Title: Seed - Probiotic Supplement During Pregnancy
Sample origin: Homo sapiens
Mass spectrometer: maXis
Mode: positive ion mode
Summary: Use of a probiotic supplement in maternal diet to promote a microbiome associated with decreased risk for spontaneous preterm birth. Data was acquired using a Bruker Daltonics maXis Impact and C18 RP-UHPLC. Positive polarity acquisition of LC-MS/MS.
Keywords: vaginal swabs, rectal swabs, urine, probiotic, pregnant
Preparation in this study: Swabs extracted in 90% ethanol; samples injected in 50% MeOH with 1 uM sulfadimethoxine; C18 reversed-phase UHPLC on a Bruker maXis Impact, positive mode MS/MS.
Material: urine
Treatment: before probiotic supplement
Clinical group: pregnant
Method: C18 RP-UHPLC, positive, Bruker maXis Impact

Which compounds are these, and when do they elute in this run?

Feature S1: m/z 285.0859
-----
220.0972; 100 C12H14NO3+ (CNNaO lost)
174.0915; 98 C11H12NO+
91.0556; 48 C7H7+
144.0818; 31 C10H10N+
221.1016; 20
149.0262; 12
175.0940; 11
166.0539; 9
102.0551; 9 C4H8NO2+
148.0460; 6
92.0565; 5
74.0247; 5 C2H4NO2+
102.0405; 5
133.0517; 5
114.0661; 5
120.0779; 5
137.0591; 4 C6H10NaO2+
170.0418; 4
-----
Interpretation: Ion C13H14N2NaO4+, likely [M+Na]+ of C13H14N2O4; structure open. This ion alone may not settle the call. Estimated probability 0.92. Observed at 145 s.

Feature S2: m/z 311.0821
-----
156.0779; 100 C6H10N3O2+
108.0452; 45 C6H6NO+
156.0124; 41 C6H6NO2S+
92.0504; 20 C6H6N+
311.0820; 17 C12H15N4O4S+ precursor
245.1043; 13 C12H13N4O2+ (H2O2S lost)
154.0621; 13 C6H8N3O2+
173.0594; 10 C9H7N3O+•
218.0240; 9 C6H8N3O4S+ (C6H7N lost)
155.0695; 8
157.0805; 6
230.0811; 5
127.0514; 5 C5H7N2O2+
141.0541; 4
157.0150; 3
157.0503; 3
109.0480; 2
-----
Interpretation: Composition C12H15N4O4S+; not identified further. Class: Benzene and substituted derivatives. Estimated probability 1.00. Observed at 234 s.

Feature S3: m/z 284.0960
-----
174.0921; 100 C11H12NO+
220.0974; 82 C12H14NO3+ (CH4OS lost)
91.0553; 44 C7H7+
144.0824; 24 C10H10N+
149.0259; 12
175.0941; 11
221.1003; 8
166.0526; 8
148.0245; 7
102.0559; 7 C4H8NO2+
194.0291; 4 C9H8NO2S+ (C4H10O2 lost)
145.0818; 4
85.0283; 4
130.0628; 3
192.0695; 3
282.1269; 3
133.0549; 3
137.0599; 3
-----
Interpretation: Ion C13H18NO4S+, likely [M+H]+ of C13H17NO4S; structure open. Class: Carboxylic acids and derivatives. Estimated probability 0.99. Observed at 146 s.
Ranked candidates for C13H17NO4S [M+H]+: 4-methylsulfinyl-2-[(2-phenylacetyl)amino]butanoic acid, CS(=O)CCC(NC(=O)Cc1ccccc1)C(=O)O (in silico) (21%); none of these (79%)

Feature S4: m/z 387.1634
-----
211.1317; 100 C10H20NaO3+
387.1633; 41 C16H28NaO9+ precursor
147.0809; 14 C10H11O+
119.0858; 14 C9H11+
212.1348; 11
85.0298; 9 C4H5O2+
147.1183; 8 C11H15+
193.1231; 8 C12H17O2+
175.1138; 7 C12H15O+
157.1019; 7 C12H13+
137.0966; 6 C9H13O+
165.0923; 6 C10H13O2+
163.0768; 4
165.1286; 4
121.0659; 3
161.0986; 3
144.1022; 3
107.0858; 3
-----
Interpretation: Ion C16H28NaO9+, likely [M+Na]+ of C16H28O9; structure open. Estimated probability 0.96. Observed at 193 s.

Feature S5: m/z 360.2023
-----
139.0761; 100 C8H11O2+
360.2018; 49 C17H30NO7+ precursor
153.0904; 20
181.0865; 19 C10H13O3+
135.0810; 18 C9H11O+
157.0878; 18 C8H13O3+
163.0763; 17 C10H11O2+
199.0961; 16
85.0292; 15 C4H5O2+
97.0651; 13 C6H9O+
93.0714; 10 C7H9+
283.1164; 9
144.1032; 9 C7H14NO2+
140.0803; 8
215.1393; 7
121.0658; 7 C8H9O+
95.0507; 5 C6H7O+
125.0983; 4
-----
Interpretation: Composition C17H30NO7+; not identified further. Class: Fatty Acyls. Estimated probability 0.97. Observed at 165 s.

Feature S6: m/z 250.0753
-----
119.0168; 100 C4H7O2S+
144.0485; 63 C6H10NOS+
162.0590; 15 C6H12NO2S+ (C3H4O3 lost)
168.0486; 13 C8H10NOS+ (CH6O4 lost)
116.0532; 13 C5H10NS+
191.0377; 12 C7H11O4S+ (C2H5NO lost)
76.0224; 12 C2H6NS+
127.0226; 10 C6H7OS+
99.0273; 8 C5H7S+
118.0335; 6 C4H8NOS+
69.0349; 5 C4H5O+
120.0211; 5
84.0457; 5 C4H6NO+
121.0128; 5
74.0074; 5
91.0223; 4 C3H7OS+
190.0526; 4
145.0329; 4
-----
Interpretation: Ion C9H16NO5S+, likely [M+H]+ of C9H15NO5S; structure open. Class: Carboxylic acids and derivatives. Estimated probability 0.99. Observed at 79 s.
Ranked candidates for C9H15NO5S [M+H]+: CC(=O)NC(CSCC(C)C(=O)O)C(=O)O (26%); 2-(2-acetamido-2-carboxyethyl)sulfanylbutanoic acid, CCC(SCC(NC(C)=O)C(=O)O)C(=O)O (3%); CC(=O)NC(CSCCCC(=O)O)C(=O)O (in silico) (3%); none of these (68%)

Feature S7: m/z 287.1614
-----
130.0508; 100 C5H8NO3+
84.0454; 38 C4H6NO+
99.0806; 27 C6H11O+
95.0849; 25
147.0774; 23 C5H11N2O3+
127.0765; 17 C7H11O2+
129.0672; 16 C5H9N2O2+
123.0810; 11 C8H11O+
85.0311; 8
81.0717; 7
102.0560; 7 C4H8NO2+
163.0074; 6
131.0548; 5
221.0793; 5
140.1065; 5
109.0673; 5
158.1164; 5
124.0857; 4
-----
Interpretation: Ion C13H23N2O5+, likely [M+H]+ of C13H22N2O5; structure open. Class: Carboxylic acids and derivatives. Estimated probability 0.92. Observed at 105 s.

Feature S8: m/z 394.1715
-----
165.0912; 100 C10H13O2+
141.0187; 76 C6H5O4+
107.0503; 40 C7H7O+
109.1017; 36 C8H13+
136.0770; 31
167.1083; 28 C10H15O2+
175.0811; 26
147.0814; 24 C10H11O+
113.0246; 19 C5H5O3+
95.0113; 19
79.0561; 18
119.0879; 18
220.1083; 17
159.0312; 17
137.0966; 17 C9H13O+
148.1124; 17
175.1259; 15
251.1013; 14
-----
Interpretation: Composition C16H28NO10+; not identified further. Estimated probability 1.00. Observed at 132 s.

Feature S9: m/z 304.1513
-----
132.1031; 100 C6H14NO2+
86.0974; 79 C5H12N+
143.1187; 68 C7H15N2O+
145.0609; 64 C5H9N2O3+
127.0507; 38 C5H7N2O2+
189.1246; 31 C8H17N2O3+
162.0239; 31
261.1596; 29
264.0324; 28
99.0561; 26 C4H7N2O+
128.0371; 25
171.0289; 23
173.0547; 18
85.0309; 15
198.0432; 15
170.0263; 14
125.0249; 13 C6H5O3+
124.0397; 12 C6H6NO2+
-----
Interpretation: Ion C12H22N3O6+, likely [M+H]+ of C12H21N3O6; structure open. Estimated probability 0.93. Observed at 57 s.
Ranked candidates for C12H21N3O6 [M+H]+: Asp-Gly-Leu, CC(C)CC(NC(=O)CNC(=O)C(N)CC(=O)O)C(=O)O (17%); Asp-Gly-Ile, CCC(C)C(NC(=O)CNC(=O)C(N)CC(=O)O)C(=O)O (6%); none of these (77%)

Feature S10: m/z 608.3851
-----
170.0607; 100 C11H8NO+
171.0640; 12
245.0926; 10
133.0863; 6 C6H13O3+
369.1539; 4
89.0603; 4
193.1210; 3
246.0955; 2
-----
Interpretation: Composition C26H58NO14+; not identified further. Class: Organooxygen compounds. Estimated probability 1.00. Observed at 204 s.

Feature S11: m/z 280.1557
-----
85.0298; 100 C4H5O2+
161.0961; 30 C11H13O+
91.0556; 27 C7H7+
280.1570; 18 C15H22NO4+ precursor
144.1009; 17
234.1490; 14 C14H20NO2+ (CH2O2 lost)
133.1024; 14 C10H13+
119.0864; 13 C9H11+
207.1027; 12 C12H15O3+ (C3H7NO lost)
84.0824; 11
120.0856; 11
179.1095; 10
147.0788; 9
111.0469; 9
105.0722; 8
221.0821; 8 C12H13O4+ (C3H9N lost)
117.0709; 8 C9H9+
113.0594; 7 C6H9O2+
-----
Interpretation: Composition C15H22NO4+; not identified further. Estimated probability 0.99. Observed at 154 s.

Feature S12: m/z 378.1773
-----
167.1071; 100 C10H15O2+
139.1126; 57 C9H15O+
151.1127; 26 C10H15O+
123.1176; 23 C9H15+
121.1015; 18 C9H13+
133.1012; 18 C10H13+
185.1162; 18
169.1241; 13 C10H17O2+
109.1035; 11
107.0856; 11 C8H11+
153.1263; 11
85.0297; 10 C4H5O2+
95.0863; 9 C7H11+
69.0708; 8 C5H9+
168.1107; 8
141.0186; 8 C6H5O4+
81.0701; 8 C6H9+
140.1161; 8
-----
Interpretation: Ion C16H28NO9+, likely [M+NH4]+ of C16H24O9; structure open. Estimated probability 0.91. Observed at 209 s.

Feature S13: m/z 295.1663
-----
100.0767; 100 C5H10NO+
179.0720; 49 C10H11O3+
169.1348; 34 C9H17N2O+
151.0765; 32 C9H11O2+
136.0759; 20 C8H10NO+
165.0551; 15 C9H9O3+
295.1683; 9 C15H23N2O4+ precursor
125.0723; 7 C6H9N2O+
215.0934; 7
178.0854; 7
181.0831; 6
179.1225; 5
278.1380; 5
122.0713; 5
277.1557; 5 C15H21N2O3+ (H2O lost)
81.0456; 4 C4H5N2+
-----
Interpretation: Ion C15H23N2O4+, likely [M+H]+ of C15H22N2O4; structure open. Estimated probability 0.83. Observed at 76 s.

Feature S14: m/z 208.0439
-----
166.0333; 100 C8H8NOS+ (C2H2O lost)
149.0060; 69 C8H5OS+ (C2H5NO lost)
121.0113; 38 C7H5S+ (C3H5NO2 lost)
162.0553; 33 C9H8NO2+ (CH2S lost)
133.0532; 12 C8H7NO+•
144.0450; 11 C9H6NO+ (CH4OS lost)
134.0634; 9
116.0518; 9
148.0216; 7 C8H6NS+ (C2H4O2 lost)
150.0117; 7
138.0400; 6
94.0662; 6 C6H8N+
148.0423; 5
147.0919; 5
168.0223; 4
-----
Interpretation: Composition C10H10NO2S+; not identified further. Estimated probability 0.98. Observed at 112 s.

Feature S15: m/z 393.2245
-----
309.1812; 100 C16H25N2O4+ (CH8O4 lost)
216.1243; 96 C10H18NO4+
150.0922; 78 C9H12NO+
198.1132; 48 C10H16NO3+
339.1917; 30 C17H27N2O5+ (3 H2O lost)
357.2015; 29
180.1021; 24 C10H14NO2+
182.1183; 22 C10H16NO2+
210.1130; 22 C11H16NO3+
310.1845; 20
183.1022; 19 C10H15O3+
123.0451; 15 C7H7O2+
154.0877; 15 C8H12NO2+
164.1082; 13 C10H14NO+
231.1702; 11
258.1352; 11 C12H20NO5+
151.0953; 10
311.1935; 9
-----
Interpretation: Ion C17H33N2O8+, likely [M+H]+ of C17H32N2O8; structure open. Class: Carboxylic acids and derivatives. Estimated probability 0.94. Observed at 111 s.

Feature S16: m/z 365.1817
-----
153.1283; 100 C10H17O+
135.1178; 88 C10H15+
95.0866; 71 C7H11+
107.0862; 61 C8H11+
93.0707; 33 C7H9+
141.0191; 13 C6H5O4+
109.1024; 10 C8H13+
154.1317; 8
136.1208; 8
108.0900; 6
96.0889; 5
113.0239; 4 C5H5O3+
100.0764; 4
81.0709; 3
94.0743; 3
85.0284; 3
105.0703; 3
125.1336; 2
-----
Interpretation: Ion C16H29O9+, likely [M+H]+ of C16H28O9; structure open. Estimated probability 0.90. Observed at 192 s.

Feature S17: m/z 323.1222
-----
323.1221; 100 C13H20N2NaO6+ precursor
306.0953; 26 C13H17NNaO6+ (NH3 lost)
195.0629; 25
152.0326; 23 C5H7NNaO3+
169.0588; 20 C5H10N2NaO3+
278.0982; 15
151.0490; 13 C5H8N2NaO2+
176.0702; 12 C8H11NNaO2+
123.0520; 5
262.1085; 4
307.0962; 4
124.0362; 3
182.0830; 3 C9H12NO3+
123.0274; 3
308.1028; 3
177.0737; 2
146.0625; 2
-----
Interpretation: Ion C13H20N2NaO6+, likely [M+Na]+ of C13H20N2O6; structure open. Class: Carboxylic acids and derivatives. Estimated probability 0.97. Observed at 70 s.

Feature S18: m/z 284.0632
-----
196.0467; 100 C6H14NO2S2+ (C3H4O3 lost)
153.0048; 85 C4H9O2S2+
225.0260; 39 C7H13O4S2+ (C2H5NO lost)
121.0319; 27 C4H9O2S+
162.0232; 26 C5H8NO3S+
242.0524; 17 C7H16NO4S2+ (C2H2O lost)
74.0073; 17 C2H4NS+
198.0439; 12 C5H12NO5S+ (C4H6S lost)
130.0495; 12
116.0528; 10 C5H10NS+
120.0119; 9 C3H6NO2S+
197.0475; 7
84.0459; 7 C4H6NO+
73.0122; 7
116.0183; 6
155.0014; 6 C3H7O5S+
136.0628; 4
154.0072; 4
-----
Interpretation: Ion C9H18NO5S2+, likely [M+H]+ of C9H17NO5S2; structure open. Class: Carboxylic acids and derivatives. Estimated probability 1.00. Observed at 58 s.
Ranked candidates for C9H17NO5S2 [M+H]+: CC(=O)NC(CSCCCS(C)(=O)=O)C(=O)O (in silico) (17%); none of these (83%)

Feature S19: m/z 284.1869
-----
85.0291; 100 C4H5O2+
95.0864; 16 C7H11+
284.1875; 16 C15H26NO4+ precursor
197.0802; 16
225.1114; 11
107.0874; 8
109.1042; 8
157.1046; 8
125.0961; 7 C8H13O+
84.0814; 7 C5H10N+
144.1018; 7
151.0747; 7
91.0549; 6 C7H7+
93.0707; 6 C7H9+
131.0856; 6 C10H11+
159.1162; 6
135.0784; 5
159.0864; 5
-----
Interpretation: Composition C15H26NO4+; not identified further. Estimated probability 0.97. Observed at 198 s.

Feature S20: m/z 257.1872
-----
211.1816; 100 C12H23N2O+ (CH2O2 lost)
257.1883; 62 C13H25N2O3+ precursor
212.1847; 10
155.1206; 3
116.1073; 3
-----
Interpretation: Ion C13H25N2O3+, likely [M+H]+ of C13H24N2O3; structure open. Class: Carboxylic acids and derivatives. Estimated probability 0.85. Observed at 117 s.

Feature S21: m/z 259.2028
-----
84.0821; 100 C5H10N+
196.1697; 94 C12H22NO+ (CH5NO2 lost)
130.0867; 53 C6H12NO2+
84.0455; 29 C4H6NO+
130.0517; 16
175.0893; 13
86.0978; 13 C5H12N+
197.1731; 11
91.0553; 11 C7H7+
203.0837; 11
142.0525; 9
85.0854; 8
132.1027; 6 C6H14NO2+
157.0752; 6
170.1174; 6
67.0543; 5 C5H7+
229.0480; 5
225.0453; 5
-----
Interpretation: Ion C13H27N2O3+, likely [M+H]+ of C13H26N2O3; structure open. Class: Carboxylic acids and derivatives. Estimated probability 0.91. Observed at 84 s.

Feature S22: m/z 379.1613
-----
167.1069; 100 C10H15O2+
121.1016; 79 C9H13+
149.0971; 27 C10H13O+
168.1124; 24
114.0665; 19
185.1171; 15
111.0443; 12 C6H7O2+
249.1230; 10
125.0611; 9 C7H9O2+
200.1275; 8
151.1094; 7
139.1120; 7 C9H15O+
144.0804; 7
135.1196; 7
199.0302; 7
120.0815; 6
163.0064; 6
141.0170; 6
-----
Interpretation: Composition C16H27O10+; not identified further. Estimated probability 0.93. Observed at 128 s.

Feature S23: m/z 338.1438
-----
127.0762; 100 C7H11O2+
120.0813; 65
85.0657; 45 C5H9O+
109.0656; 42 C7H9O+
132.0457; 33
164.0716; 32 C9H10NO2+
166.0869; 27 C9H12NO2+
81.0703; 23 C6H9+
141.0190; 21 C6H5O4+
145.0619; 16
177.1036; 8
188.0700; 7
127.0520; 6
167.0905; 5
176.0730; 5
160.0792; 5
110.0684; 5
159.0300; 5 C6H7O5+
-----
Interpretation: Composition C13H24NO9+; not identified further. Estimated probability 0.95. Observed at 88 s.

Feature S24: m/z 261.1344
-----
119.0867; 100 C9H11+
161.0966; 92 C11H13O+
165.0921; 78 C10H13O2+ (C2H8O4 lost)
85.0290; 73 C4H5O2+
125.0611; 70 C7H9O2+
147.0821; 66 C10H11O+
137.0964; 64 C9H13O+
133.1016; 40 C10H13+
91.0549; 39 C7H7+
105.0714; 35 C8H9+
191.1091; 34
143.0859; 29 C11H11+
183.1010; 28
95.0861; 28 C7H11+
173.0977; 25
189.0902; 25
93.0693; 24
163.1122; 24 C11H15O+ (CH6O5 lost)
-----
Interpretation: Ion C12H21O6+, likely [M+H]+ of C12H20O6; structure open. Estimated probability 0.95. Observed at 178 s.
